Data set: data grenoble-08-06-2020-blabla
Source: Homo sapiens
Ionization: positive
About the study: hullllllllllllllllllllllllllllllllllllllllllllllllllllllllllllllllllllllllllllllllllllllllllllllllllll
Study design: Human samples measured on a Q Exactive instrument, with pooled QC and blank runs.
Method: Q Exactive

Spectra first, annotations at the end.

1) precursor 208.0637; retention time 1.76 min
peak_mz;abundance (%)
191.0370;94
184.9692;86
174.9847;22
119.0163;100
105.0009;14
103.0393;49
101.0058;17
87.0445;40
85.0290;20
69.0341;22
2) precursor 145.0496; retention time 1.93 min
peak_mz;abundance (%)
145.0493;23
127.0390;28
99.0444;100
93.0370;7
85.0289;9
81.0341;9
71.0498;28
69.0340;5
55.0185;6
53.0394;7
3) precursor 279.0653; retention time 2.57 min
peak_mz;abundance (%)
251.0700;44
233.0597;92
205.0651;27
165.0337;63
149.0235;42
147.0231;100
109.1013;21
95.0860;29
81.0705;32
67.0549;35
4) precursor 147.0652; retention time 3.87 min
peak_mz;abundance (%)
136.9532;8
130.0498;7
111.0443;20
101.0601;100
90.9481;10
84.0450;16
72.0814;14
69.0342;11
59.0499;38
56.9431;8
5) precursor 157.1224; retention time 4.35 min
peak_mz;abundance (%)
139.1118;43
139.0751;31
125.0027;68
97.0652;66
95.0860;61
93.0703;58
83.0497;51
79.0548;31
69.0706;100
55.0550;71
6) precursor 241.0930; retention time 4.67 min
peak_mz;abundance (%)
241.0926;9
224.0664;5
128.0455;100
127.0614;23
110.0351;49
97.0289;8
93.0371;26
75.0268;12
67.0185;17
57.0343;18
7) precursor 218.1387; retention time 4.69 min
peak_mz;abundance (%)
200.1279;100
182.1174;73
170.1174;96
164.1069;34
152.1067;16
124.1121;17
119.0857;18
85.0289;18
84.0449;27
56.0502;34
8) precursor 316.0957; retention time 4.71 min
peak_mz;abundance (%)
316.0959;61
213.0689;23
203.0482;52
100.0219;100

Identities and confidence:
1 (208.0637): Composition C7H14NO4S+; not identified further.
Annotated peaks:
- 69.0341: C4H5O+ (loss of C3H9NO3S)
- 85.0290: C4H5O2+ (loss of C3H9NO2S)
- 87.0445: C4H7O2+ (loss of C3H7NO2S)
- 101.0058: C4H5OS+ (loss of C3H9NO3)
- 103.0393: C4H7O3+ (loss of C3H7NOS)
- 105.0009: C3H5O2S+ (loss of C4H9NO2)
- 119.0163: C4H7O2S+ (loss of C3H7NO2)
- 191.0370: C7H11O4S+ (loss of NH3)
2 (145.0496): Level 3: related to the [M+H-H2O]+ ion of Monomethyl glutaric acid, COC(=O)CCCC(=O)O, with +O (+15.9949 Da). Ion formula C6H9O4+. Reads as an extra oxygen (hydroxylated or oxidized form). The scaffold is a hypothesis.
Annotated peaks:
- 53.0394: C4H5+ (loss of C2H4O4)
- 55.0185: C3H3O+ (loss of C3H6O3)
- 69.0340: C4H5O+ (loss of C2H4O3)
- 71.0498: C4H7O+ (loss of C2H2O3)
- 81.0341: C5H5O+ (loss of CH2O2 + H2O)
- 85.0289: C4H5O2+ (loss of C2H4O2)
- 99.0444: C5H7O2+ (loss of CH2O2)
- 127.0390: C6H7O3+ (loss of H2O)
- 145.0493: C6H9O4+ precursor
3 (279.0653): Precursor ion composition C17H11O4+; no structure assigned.
Annotated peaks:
- 149.0235: C8H5O3+ (loss of C9H6O)
- 205.0651: C15H9O+ (loss of C2H2O3)
- 233.0597: C16H9O2+ (loss of CH2O2)
4 (147.0652): Likely formula C6H10O4 ([M+H]+, ion C6H11O4+).
Annotated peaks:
- 59.0499: C3H7O+ (loss of C3H4O3)
- 69.0342: C4H5O+ (loss of C2H6O3)
- 101.0601: C5H9O2+ (loss of CH2O2)
- 111.0443: C6H7O2+ (loss of 2 H2O)
Candidates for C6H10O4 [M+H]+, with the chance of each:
- adipic acid, O=C(O)CCCCC(=O)O (23%)
- 3-Methylglutaric acid, CC(CC(=O)O)CC(=O)O (7%)
- 2-Methylglutaric acid, CC(CCC(=O)O)C(=O)O (5%)
- 3-hydroxy-3-methyl-4-oxopentanoic acid, CC(=O)C(C)(O)CC(=O)O (3%)
- none of these (62%)
5 (157.1224): Likely formula C9H16O2 ([M+H]+, ion C9H17O2+).
Annotated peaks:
- 55.0550: C4H7+ (loss of C5H10O2)
- 69.0706: C5H9+ (loss of C4H8O2)
- 79.0548: C6H7+ (loss of C3H10O2)
- 83.0497: C5H7O+ (loss of C4H10O)
- 93.0703: C7H9+ (loss of C2H8O2)
- 95.0860: C7H11+ (loss of C2H6O2)
- 97.0652: C6H9O+ (loss of C3H8O)
- 139.1118: C9H15O+ (loss of H2O)
6 (241.0930): Composition C9H13N4O4+; not identified further.
Annotated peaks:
- 57.0343: C3H5O+ (loss of C6H8N4O3)
- 67.0185: C4H3O+ (loss of C5H10N4O3)
- 97.0289: C5H5O2+ (loss of C4H8N4O2)
- 110.0351: C4H4N3O+ (loss of C5H9NO3)
- 127.0614: C4H7N4O+ (loss of C5H6O3)
- 128.0455: C4H6N3O2+ (loss of C5H7NO2)
- 224.0664: C9H10N3O4+ (loss of NH3)
- 241.0926: C9H13N4O4+ precursor
Candidates, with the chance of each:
- Acadesine, NC(=O)c1ncn(C2OC(CO)C(O)C2O)c1N as [M+H-H2O]+ (26%)
- NC(=O)c1ncn(C2=CC(O)C(CO)O2)c1N as [M+H]+ (in silico) (5%)
- NC(=O)c1ncn(C2OC(CO)=CC2O)c1N as [M+H]+ (in silico) (4%)
- NC(=O)c1ncn(C2OC(CO)C3OC32)c1N as [M+H]+ (in silico) (4%)
- C=C1OC(n2cnc(C(N)=O)c2N)C(O)C1O as [M+H]+ (in silico) (3%)
- none of these (58%)
7 (218.1387): Composition C10H20NO4+; not identified further.
Annotated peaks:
- 56.0502: C3H6N+ (loss of C7H14O4)
- 84.0449: C4H6NO+ (loss of C6H14O3)
- 85.0289: C4H5O2+ (loss of C6H15NO2)
- 119.0857: C9H11+ (loss of CH9NO4)
- 124.1121: C8H14N+ (loss of C2H6O4)
- 152.1067: C9H14NO+ (loss of CH6O3)
- 164.1069: C10H14NO+ (loss of 3 H2O)
- 170.1174: C9H16NO2+ (loss of CH4O2)
- 182.1174: C10H16NO2+ (loss of 2 H2O)
- 200.1279: C10H18NO3+ (loss of H2O)
8 (316.0957): Likely formula C12H17N3O5S ([M+H]+, ion C12H18N3O5S+).
Annotated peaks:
- 100.0219: C4H6NS+
- 203.0482: C7H11N2O3S+ (loss of C5H7NO2)
- 316.0959: C12H18N3O5S+ precursor
